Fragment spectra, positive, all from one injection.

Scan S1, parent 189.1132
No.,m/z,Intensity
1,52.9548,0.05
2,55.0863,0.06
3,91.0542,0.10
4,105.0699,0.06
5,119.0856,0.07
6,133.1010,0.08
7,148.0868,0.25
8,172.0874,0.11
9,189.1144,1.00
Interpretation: Ion formula probably C10H13N4+. Retention 466 s.

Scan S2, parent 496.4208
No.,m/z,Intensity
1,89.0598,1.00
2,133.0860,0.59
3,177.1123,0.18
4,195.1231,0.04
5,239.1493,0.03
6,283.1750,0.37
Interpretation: Likely formula C26H54O7 ([M+NH4]+, ion C26H58NO7+). Retention 466 s.
Possible structures for C26H54O7 [M+NH4]+ (probability): 0.30 3,6,9,12,15,18-Hexaoxadotriacontan-1-ol, CCCCCCCCCCCCCCOCCOCCOCCOCCOCCOCCO; 0.07 CCCCCCCCCCCCC(C)OCCOCCOCCOCCOCCOCCO (in silico); 0.63 none of these

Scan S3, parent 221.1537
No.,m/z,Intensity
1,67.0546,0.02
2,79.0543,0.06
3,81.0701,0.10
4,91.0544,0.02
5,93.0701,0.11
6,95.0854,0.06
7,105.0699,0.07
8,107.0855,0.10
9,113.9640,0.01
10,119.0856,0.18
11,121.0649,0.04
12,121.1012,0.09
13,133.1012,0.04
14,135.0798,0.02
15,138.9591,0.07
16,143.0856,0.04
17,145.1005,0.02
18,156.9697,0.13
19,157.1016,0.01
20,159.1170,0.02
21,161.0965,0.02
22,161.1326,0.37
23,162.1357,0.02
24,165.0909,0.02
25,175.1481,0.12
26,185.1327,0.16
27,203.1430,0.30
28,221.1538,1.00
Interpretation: Composition C14H21O2+; not identified further. Retention 467 s.

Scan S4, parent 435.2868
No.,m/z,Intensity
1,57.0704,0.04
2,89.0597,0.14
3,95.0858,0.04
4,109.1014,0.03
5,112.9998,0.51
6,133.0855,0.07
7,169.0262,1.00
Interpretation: Likely formula C22H43O6P ([M+H]+, ion C22H44O6P+). Retention 470 s.
Possible structures for C22H43O6P [M+H]+ (probability): 0.15 CCCCCCCCC=CCCCCCCC=COCC(O)COP(=O)(O)OC (in silico); 0.85 none of these

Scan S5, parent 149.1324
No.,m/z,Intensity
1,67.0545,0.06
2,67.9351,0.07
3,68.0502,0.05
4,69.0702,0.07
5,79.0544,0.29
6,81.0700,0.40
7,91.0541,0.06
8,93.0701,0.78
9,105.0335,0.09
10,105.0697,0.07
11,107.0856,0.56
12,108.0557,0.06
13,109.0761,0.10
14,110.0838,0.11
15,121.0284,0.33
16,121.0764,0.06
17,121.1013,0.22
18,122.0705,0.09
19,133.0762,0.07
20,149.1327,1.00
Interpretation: Composition C11H17+; not identified further. Retention 473 s.

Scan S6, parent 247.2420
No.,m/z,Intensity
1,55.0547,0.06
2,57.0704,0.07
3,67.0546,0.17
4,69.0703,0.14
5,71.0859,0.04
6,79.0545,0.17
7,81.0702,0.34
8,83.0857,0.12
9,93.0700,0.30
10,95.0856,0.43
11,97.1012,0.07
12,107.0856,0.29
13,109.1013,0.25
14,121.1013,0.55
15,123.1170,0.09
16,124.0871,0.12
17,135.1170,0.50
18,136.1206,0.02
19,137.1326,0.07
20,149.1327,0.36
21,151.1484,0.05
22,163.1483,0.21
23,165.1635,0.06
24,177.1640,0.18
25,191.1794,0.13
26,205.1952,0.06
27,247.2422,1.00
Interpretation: Composition C18H31+; not identified further. Retention 498 s.

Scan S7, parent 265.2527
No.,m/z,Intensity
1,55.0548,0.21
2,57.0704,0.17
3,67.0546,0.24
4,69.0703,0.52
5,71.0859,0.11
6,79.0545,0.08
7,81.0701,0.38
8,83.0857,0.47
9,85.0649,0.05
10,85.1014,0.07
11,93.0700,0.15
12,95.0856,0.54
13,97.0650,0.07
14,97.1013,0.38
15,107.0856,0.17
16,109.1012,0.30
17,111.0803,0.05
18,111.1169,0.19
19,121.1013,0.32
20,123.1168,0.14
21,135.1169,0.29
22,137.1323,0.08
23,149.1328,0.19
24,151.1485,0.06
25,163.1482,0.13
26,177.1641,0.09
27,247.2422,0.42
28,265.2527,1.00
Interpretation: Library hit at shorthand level: FA 18:1 | C18H34O2 | [M+H-H2O]+. Double-bond position and branching are not determined. Retention 500 s.

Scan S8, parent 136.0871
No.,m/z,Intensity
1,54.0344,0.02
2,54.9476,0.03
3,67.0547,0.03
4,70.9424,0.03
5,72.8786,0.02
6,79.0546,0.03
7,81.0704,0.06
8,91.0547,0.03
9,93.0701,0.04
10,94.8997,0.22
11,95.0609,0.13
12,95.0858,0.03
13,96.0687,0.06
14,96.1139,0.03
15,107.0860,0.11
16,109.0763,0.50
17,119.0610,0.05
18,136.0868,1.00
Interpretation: Composition C7H10N3+; not identified further. Retention 505 s.

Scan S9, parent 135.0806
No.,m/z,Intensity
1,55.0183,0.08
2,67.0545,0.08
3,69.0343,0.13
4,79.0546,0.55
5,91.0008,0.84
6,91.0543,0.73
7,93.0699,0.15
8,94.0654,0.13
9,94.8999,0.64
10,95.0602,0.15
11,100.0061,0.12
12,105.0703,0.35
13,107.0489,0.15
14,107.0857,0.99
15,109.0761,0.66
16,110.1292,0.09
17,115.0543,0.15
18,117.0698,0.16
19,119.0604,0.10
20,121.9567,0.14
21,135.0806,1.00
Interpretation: Composition C9H11O+; not identified further. Retention 512 s.

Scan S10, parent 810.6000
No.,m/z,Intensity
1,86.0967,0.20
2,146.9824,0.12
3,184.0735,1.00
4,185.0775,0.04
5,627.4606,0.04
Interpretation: Likely formula C46H84NO8P ([M+H]+, ion C46H85NO8P+). Retention 513 s.

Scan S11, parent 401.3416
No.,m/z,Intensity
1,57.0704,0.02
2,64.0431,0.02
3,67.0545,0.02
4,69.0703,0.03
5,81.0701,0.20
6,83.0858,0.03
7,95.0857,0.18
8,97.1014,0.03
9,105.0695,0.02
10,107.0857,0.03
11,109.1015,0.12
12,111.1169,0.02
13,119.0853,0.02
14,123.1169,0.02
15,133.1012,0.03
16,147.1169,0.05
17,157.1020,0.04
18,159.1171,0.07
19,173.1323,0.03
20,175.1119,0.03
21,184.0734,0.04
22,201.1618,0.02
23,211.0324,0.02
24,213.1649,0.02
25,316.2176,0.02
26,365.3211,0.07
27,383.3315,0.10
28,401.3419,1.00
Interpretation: Composition C27H45O2+; not identified further. Class: Steroids and steroid derivatives. Retention 520 s.

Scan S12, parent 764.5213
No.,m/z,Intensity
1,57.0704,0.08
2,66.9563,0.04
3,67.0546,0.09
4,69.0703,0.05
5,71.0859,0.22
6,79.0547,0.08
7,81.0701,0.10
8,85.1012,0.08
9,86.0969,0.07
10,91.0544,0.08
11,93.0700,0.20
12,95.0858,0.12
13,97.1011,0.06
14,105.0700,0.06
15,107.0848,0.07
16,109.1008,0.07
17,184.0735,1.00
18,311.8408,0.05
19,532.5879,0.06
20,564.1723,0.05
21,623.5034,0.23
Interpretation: Composition C43H75NO8P+; not identified further. Retention 525 s.

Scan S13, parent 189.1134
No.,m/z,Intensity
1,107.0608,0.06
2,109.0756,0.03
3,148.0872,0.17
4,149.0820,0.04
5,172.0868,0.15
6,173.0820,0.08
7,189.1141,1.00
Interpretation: Composition C10H13N4+; not identified further. Retention 528 s.

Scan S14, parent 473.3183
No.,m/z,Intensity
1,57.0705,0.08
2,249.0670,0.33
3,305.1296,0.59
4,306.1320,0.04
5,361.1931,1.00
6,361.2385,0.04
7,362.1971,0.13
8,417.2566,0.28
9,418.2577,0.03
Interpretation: Likely formula C29H45O3P ([M+H]+, ion C29H46O3P+). Retention 540 s.
Possible structures for C29H45O3P [M+H]+ (probability): 0.25 CC(C)(C)c1ccc(OP(C)(=O)Oc2ccc(C(C)(C)C)cc2C(C)(C)C)c(C(C)(C)C)c1; 0.14 bis(2,4-ditert-butylphenyl) methyl phosphite, COP(Oc1ccc(C(C)(C)C)cc1C(C)(C)C)Oc1ccc(C(C)(C)C)cc1C(C)(C)C; 0.11 Cc1cc(C(C)(C)C)c(OP(O)Oc2ccc(C(C)(C)C)cc2C(C)(C)C)c(C(C)(C)C)c1; 0.50 none of these

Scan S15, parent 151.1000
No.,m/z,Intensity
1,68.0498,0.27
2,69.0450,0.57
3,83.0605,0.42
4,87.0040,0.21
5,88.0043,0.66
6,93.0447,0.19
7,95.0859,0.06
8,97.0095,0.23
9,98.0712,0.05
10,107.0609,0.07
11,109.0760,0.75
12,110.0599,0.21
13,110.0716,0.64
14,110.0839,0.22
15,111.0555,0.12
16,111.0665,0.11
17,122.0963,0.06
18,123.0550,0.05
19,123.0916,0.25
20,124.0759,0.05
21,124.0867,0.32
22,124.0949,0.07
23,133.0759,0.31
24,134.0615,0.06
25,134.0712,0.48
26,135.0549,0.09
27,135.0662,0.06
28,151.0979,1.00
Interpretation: Composition C7H11N4+; not identified further. Retention 549 s.

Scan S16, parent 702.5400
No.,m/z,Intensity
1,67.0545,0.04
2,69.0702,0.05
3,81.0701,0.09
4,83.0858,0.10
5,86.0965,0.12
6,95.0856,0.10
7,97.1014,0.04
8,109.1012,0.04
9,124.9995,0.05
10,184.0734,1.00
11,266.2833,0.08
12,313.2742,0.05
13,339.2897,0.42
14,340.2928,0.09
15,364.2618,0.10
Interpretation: Composition C39H77NO7P+; not identified further. Retention 550 s.

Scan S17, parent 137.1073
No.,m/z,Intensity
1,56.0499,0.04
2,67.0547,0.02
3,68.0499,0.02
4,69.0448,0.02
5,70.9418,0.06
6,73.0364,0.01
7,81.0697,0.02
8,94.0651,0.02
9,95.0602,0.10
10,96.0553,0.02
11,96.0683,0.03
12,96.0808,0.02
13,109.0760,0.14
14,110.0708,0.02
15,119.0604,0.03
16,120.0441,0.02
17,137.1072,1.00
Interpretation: Composition C8H13N2+; not identified further. Retention 557 s.
Possible structures for C8H12N2 [M+H]+ (probability): 0.13 2-ethyl-3,5-dimethylpyrazine, CCc1ncc(C)nc1C; 0.06 2,3,5,6-Tetramethylpyrazine, Cc1nc(C)c(C)nc1C; 0.06 3-Ethyl-2,5-dimethylpyrazine, CCc1nc(C)cnc1C; 0.04 2-Isopropyl-5-methylpyrazine, Cc1cnc(C(C)C)cn1; 0.03 5-Ethyl-2,3-dimethylpyrazine, CCc1cnc(C)c(C)n1; 0.68 none of these

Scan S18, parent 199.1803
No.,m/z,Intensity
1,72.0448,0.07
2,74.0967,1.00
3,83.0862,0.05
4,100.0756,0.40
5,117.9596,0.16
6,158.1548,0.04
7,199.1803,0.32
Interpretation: Likely formula C11H22N2O ([M+H]+, ion C11H23N2O+). Class: Organic carbonic acids and derivatives. Retention 565 s.
Possible structures for C11H22N2O [M+H]+ (probability): 0.35 3-cyclohexyl-1,1-diethylurea, CCN(CC)C(=O)NC1CCCCC1; 0.65 none of these

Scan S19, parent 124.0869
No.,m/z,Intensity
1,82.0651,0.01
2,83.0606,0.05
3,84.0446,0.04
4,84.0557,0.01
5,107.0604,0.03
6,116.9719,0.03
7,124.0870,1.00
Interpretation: Composition C6H10N3+; not identified further. Class: Diazines. Retention 576 s.

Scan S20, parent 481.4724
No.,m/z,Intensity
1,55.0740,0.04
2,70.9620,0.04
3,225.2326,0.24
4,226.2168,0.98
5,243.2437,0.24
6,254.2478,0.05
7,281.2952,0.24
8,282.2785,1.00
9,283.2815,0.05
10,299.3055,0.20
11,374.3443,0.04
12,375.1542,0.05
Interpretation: Likely formula C30H60N2O2 ([M+H]+, ion C30H61N2O2+). Retention 579 s.
Possible structures for C30H60N2O2 [M+H]+ (probability): 0.18 CCCCCCCCCCCCCCCC(=O)NCCNC(=O)CCCCCCCCCCC (in silico); 0.82 none of these

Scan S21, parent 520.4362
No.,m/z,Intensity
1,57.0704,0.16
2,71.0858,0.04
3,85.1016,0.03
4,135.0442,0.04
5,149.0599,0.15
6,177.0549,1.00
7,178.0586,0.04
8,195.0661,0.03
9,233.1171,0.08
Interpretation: Likely formula C32H54O4 ([M+NH4]+, ion C32H58NO4+). Retention 601 s.

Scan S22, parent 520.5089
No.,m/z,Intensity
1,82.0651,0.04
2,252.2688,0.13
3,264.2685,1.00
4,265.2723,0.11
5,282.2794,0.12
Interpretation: Cer 18:1;O2/16:0, C34H67NO3, [M+H-H2O]+; ceramide by its class-specific fragments. Retention 613 s.

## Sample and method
Sample origin: Mus musculus
Mass spectrometer: Q Exactive
Preparation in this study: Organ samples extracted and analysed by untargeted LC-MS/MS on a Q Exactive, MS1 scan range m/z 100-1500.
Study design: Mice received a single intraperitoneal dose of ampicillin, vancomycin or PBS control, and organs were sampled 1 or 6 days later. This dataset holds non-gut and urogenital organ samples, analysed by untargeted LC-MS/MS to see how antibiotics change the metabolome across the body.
Sex: female
Material: lung
Title: ABX 3D Mouse Plates 22-28
Accession: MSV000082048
